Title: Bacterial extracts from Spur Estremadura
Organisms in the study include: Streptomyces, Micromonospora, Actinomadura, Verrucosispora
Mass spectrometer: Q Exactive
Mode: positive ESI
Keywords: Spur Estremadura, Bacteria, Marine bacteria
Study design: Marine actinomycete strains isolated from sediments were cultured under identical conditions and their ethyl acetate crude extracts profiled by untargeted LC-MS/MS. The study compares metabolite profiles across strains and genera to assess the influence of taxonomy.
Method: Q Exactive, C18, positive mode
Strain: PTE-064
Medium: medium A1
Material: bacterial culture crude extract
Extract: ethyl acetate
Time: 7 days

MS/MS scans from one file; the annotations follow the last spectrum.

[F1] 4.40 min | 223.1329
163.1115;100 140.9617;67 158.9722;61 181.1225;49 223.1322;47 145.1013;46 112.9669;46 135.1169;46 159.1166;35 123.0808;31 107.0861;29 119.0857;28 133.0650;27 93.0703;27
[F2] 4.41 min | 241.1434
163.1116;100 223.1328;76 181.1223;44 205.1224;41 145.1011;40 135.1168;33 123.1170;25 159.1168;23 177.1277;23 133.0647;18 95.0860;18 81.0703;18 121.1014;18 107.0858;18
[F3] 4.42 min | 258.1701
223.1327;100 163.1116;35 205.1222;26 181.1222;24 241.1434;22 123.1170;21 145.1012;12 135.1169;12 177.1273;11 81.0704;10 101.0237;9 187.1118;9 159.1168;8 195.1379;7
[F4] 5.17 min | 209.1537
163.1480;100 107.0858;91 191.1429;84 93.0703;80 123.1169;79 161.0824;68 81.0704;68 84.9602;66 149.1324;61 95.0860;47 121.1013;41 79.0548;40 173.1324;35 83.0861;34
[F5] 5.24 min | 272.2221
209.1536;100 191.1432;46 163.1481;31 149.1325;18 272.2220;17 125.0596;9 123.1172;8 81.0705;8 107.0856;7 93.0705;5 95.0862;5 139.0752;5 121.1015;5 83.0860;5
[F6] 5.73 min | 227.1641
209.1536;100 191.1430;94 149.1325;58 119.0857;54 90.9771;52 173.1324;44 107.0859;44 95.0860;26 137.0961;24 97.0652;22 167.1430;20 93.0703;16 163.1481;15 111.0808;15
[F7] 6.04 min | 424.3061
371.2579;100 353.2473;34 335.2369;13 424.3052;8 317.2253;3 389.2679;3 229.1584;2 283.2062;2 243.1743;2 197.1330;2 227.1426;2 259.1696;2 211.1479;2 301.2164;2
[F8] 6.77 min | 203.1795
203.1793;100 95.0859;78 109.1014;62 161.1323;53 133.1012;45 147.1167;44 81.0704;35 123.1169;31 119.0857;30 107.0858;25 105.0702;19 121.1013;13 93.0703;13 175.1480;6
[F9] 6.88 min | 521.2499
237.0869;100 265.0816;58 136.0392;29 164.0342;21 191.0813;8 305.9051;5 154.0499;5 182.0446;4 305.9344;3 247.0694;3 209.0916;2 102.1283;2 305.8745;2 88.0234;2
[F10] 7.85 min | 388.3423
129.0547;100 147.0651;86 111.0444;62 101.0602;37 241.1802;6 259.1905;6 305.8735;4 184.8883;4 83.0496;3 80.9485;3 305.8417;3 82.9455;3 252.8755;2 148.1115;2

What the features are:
F1 (223.1329): The ion is C13H19O3+. Co-elutes with F2, which gives this ion as a fragment: possibly formed in the source.
Peaks:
  m/z 93.0703 C7H9+ (C6H10O3 lost)
  m/z 107.0861 C8H11+ (C5H8O3 lost)
  m/z 119.0857 C9H11+ (C4H8O3 lost)
  m/z 123.0808 C8H11O+ (C5H8O2 lost)
  m/z 133.0650 C9H9O+ (C4H10O2 lost)
  m/z 135.1169 C10H15+ (C3H4O3 lost)
  m/z 145.1013 C11H13+ (C2H6O3 lost)
  m/z 159.1166 C12H15+ (CH2O2 + H2O lost)
  m/z 163.1115 C11H15O+ (C2H4O2 lost)
  m/z 181.1225 C11H17O2+ (C2H2O lost)
  m/z 223.1322 precursor
F2 (241.1434): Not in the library, but it fragments like 12-hydroxyjasmonic acid (O=C(O)CC1CCC(=O)C1CC=CCCO) offset by +14.0157 = +CH2. So [M+H]+ of C13H20O4. The scaffold is a hypothesis. May be an in-source fragment of F3.
Peaks:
  m/z 81.0703 C6H9+ (C7H12O4 lost)
  m/z 95.0860 C7H11+ (C6H10O4 lost)
  m/z 107.0858 C8H11+ (C5H10O4 lost)
  m/z 121.1014 C9H13+ (C4H8O4 lost)
  m/z 135.1168 C10H15+ (C3H6O4 lost)
  m/z 145.1011 C11H13+ (C2H8O4 lost)
  m/z 159.1168 C12H15+ (CH6O4 lost)
  m/z 163.1116 C11H15O+ (C2H6O3 lost)
  m/z 177.1277 C12H17O+ (CH2O2 + H2O lost)
  m/z 181.1223 C11H17O2+ (C2H4O2 lost)
  m/z 205.1224 C13H17O2+ (2 H2O lost)
  m/z 223.1328 C13H19O3+ (H2O lost)
F3 (258.1701): Likely formula C13H20O4 ([M+NH4]+, ion C13H24NO4+). Estimated probability 0.99.
Peaks:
  m/z 81.0704 C6H9+ (C7H15NO4 lost)
  m/z 101.0237 C4H5O3+ (C9H19NO lost)
  m/z 123.1170 C9H15+ (C4H9NO4 lost)
  m/z 135.1169 C10H15+ (C3H9NO4 lost)
  m/z 145.1012 C11H13+ (C2H11NO4 lost)
  m/z 159.1168 C12H15+ (CH9NO4 lost)
  m/z 163.1116 C11H15O+ (C2H9NO3 lost)
  m/z 177.1273 C12H17O+ (CH7NO3 lost)
  m/z 181.1222 C11H17O2+ (C2H7NO2 lost)
  m/z 187.1118 C13H15O+ (H9NO3 lost)
  m/z 195.1379 C12H19O2+ (CH5NO2 lost)
  m/z 205.1222 C13H17O2+ (2 H2O + NH3 lost)
  m/z 223.1327 C13H19O3+ (H2O + NH3 lost)
  m/z 241.1434 C13H21O4+ (NH3 lost)
F4 (209.1537): The ion is C13H21O2+.
Peaks:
  m/z 79.0548 C6H7+ (C7H14O2 lost)
  m/z 81.0704 C6H9+ (C7H12O2 lost)
  m/z 83.0861 C6H11+ (C7H10O2 lost)
  m/z 93.0703 C7H9+ (C6H12O2 lost)
  m/z 95.0860 C7H11+ (C6H10O2 lost)
  m/z 107.0858 C8H11+ (C5H10O2 lost)
  m/z 121.1013 C9H13+ (C4H8O2 lost)
  m/z 123.1169 C9H15+ (C4H6O2 lost)
  m/z 149.1324 C11H17+ (C2H4O2 lost)
  m/z 163.1480 C12H19+ (CH2O2 lost)
  m/z 173.1324 C13H17+ (2 H2O lost)
  m/z 191.1429 C13H19O+ (H2O lost)
F5 (272.2221): Likely formula C15H26O3 ([M+NH4]+, ion C15H30NO3+).
Peaks:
  m/z 81.0705 C6H9+ (C9H21NO3 lost)
  m/z 83.0860 C6H11+ (C9H19NO3 lost)
  m/z 93.0705 C7H9+ (C8H21NO3 lost)
  m/z 95.0862 C7H11+ (C8H19NO3 lost)
  m/z 107.0856 C8H11+ (C7H19NO3 lost)
  m/z 121.1015 C9H13+ (C6H17NO3 lost)
  m/z 123.1172 C9H15+ (C6H15NO3 lost)
  m/z 125.0596 C7H9O2+ (C8H21NO lost)
  m/z 139.0752 C8H11O2+ (C7H19NO lost)
  m/z 149.1325 C11H17+ (C4H13NO3 lost)
  m/z 163.1481 C12H19+ (C3H11NO3 lost)
  m/z 191.1432 C13H19O+ (C2H11NO2 lost)
  m/z 209.1536 C13H21O2+ (C2H9NO lost)
  m/z 272.2220 precursor
F6 (227.1641): The ion is C13H23O3+. Estimated probability 1.00.
Peaks:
  m/z 93.0703 C7H9+ (C6H14O3 lost)
  m/z 95.0860 C7H11+ (C6H12O3 lost)
  m/z 97.0652 C6H9O+ (C7H14O2 lost)
  m/z 107.0859 C8H11+ (C5H12O3 lost)
  m/z 111.0808 C7H11O+ (C6H12O2 lost)
  m/z 119.0857 C9H11+ (C4H12O3 lost)
  m/z 137.0961 C9H13O+ (C4H10O2 lost)
  m/z 149.1325 C11H17+ (C2H6O3 lost)
  m/z 163.1481 C12H19+ (CH2O2 + H2O lost)
  m/z 167.1430 C11H19O+ (C2H4O2 lost)
  m/z 173.1324 C13H17+ (3 H2O lost)
  m/z 191.1430 C13H19O+ (2 H2O lost)
  m/z 209.1536 C13H21O2+ (H2O lost)
F7 (424.3061): The ion is C24H42NO5+. Class: Steroids and steroid derivatives.
Peaks:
  m/z 335.2369 C24H31O+ (H11NO4 lost)
  m/z 353.2473 C24H33O2+ (H9NO3 lost)
  m/z 371.2579 C24H35O3+ (2 H2O + NH3 lost)
  m/z 424.3052 precursor
F8 (203.1795): The ion is C15H23+. Estimated probability 1.00.
Peaks:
  m/z 81.0704 C6H9+ (C9H14 lost)
  m/z 93.0703 C7H9+ (C8H14 lost)
  m/z 95.0859 C7H11+ (C8H12 lost)
  m/z 105.0702 C8H9+ (C7H14 lost)
  m/z 107.0858 C8H11+ (C7H12 lost)
  m/z 109.1014 C8H13+ (C7H10 lost)
  m/z 119.0857 C9H11+ (C6H12 lost)
  m/z 121.1013 C9H13+ (C6H10 lost)
  m/z 123.1169 C9H15+ (C6H8 lost)
  m/z 133.1012 C10H13+ (C5H10 lost)
  m/z 147.1167 C11H15+ (C4H8 lost)
  m/z 161.1323 C12H17+ (C3H6 lost)
  m/z 175.1480 C13H19+ (C2H4 lost)
  m/z 203.1793 precursor
F9 (521.2499): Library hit: Antimycin A3; C26H36N2O9; [M+H]+; CCCCC1C(=O)OC(C)C(NC(=O)c2cccc(NC=O)c2O)C(=O)OC(C)C1OC(=O)CC(C)C.
Peaks:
  m/z 136.0392 C7H6NO2+ (*c1cccc(NC=O)c1O)
  m/z 154.0499 C7H8NO3+
  m/z 164.0342 C8H6NO3+ (*C(=O)c1cccc(NC=O)c1O)
  m/z 182.0446 C8H8NO4+
  m/z 191.0813 C10H11N2O2+
  m/z 209.0916 C10H13N2O3+
  m/z 237.0869 C11H13N2O4+
  m/z 265.0816 C12H13N2O5+
F10 (388.3423): [M+NH4]+ of C22H42O4: Di(2-ethylhexyl) adipate, CCCCC(CC)COC(=O)CCCCC(=O)OCC(CC)CCCC. Estimated probability 0.90.
Structure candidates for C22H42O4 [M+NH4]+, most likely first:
  Di(2-ethylhexyl) adipate, CCCCC(CC)COC(=O)CCCCC(=O)OCC(CC)CCCC, p=0.90
  none of these, p=0.10
Peaks:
  m/z 101.0602 C5H9O2+
  m/z 111.0444 C6H7O2+
  m/z 129.0547 C6H9O3+
  m/z 147.0651 C6H11O4+
  m/z 259.1905 C14H27O4+ (*OC(=O)CCCCC(=O)OCC(CC)CCCC)
